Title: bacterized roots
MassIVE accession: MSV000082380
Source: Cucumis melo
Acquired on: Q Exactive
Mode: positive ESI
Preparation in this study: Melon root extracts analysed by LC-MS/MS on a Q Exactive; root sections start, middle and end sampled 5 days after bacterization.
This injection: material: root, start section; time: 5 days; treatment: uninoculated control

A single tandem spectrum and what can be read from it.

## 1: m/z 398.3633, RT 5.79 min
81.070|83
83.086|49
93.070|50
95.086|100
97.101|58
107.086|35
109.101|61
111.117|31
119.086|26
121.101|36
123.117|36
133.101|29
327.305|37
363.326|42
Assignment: Best ion formula, uncertain: C24H48NO3+. This ion alone may not settle the call. Confidence 0.86.
Peak formulas, by exact mass: 363.326: C24H43O2+ loss of H2O + NH3; 327.305: C24H39+ loss of H9NO3; 133.101: C10H13+; 123.117: C9H15+; 119.086: C9H11+; 111.117: C8H15+; 109.101: C8H13+; 107.086: C8H11+; 97.101: C7H13+; 95.086: C7H11+; 93.070: C7H9+; 83.086: C6H11+; 81.070: C6H9+
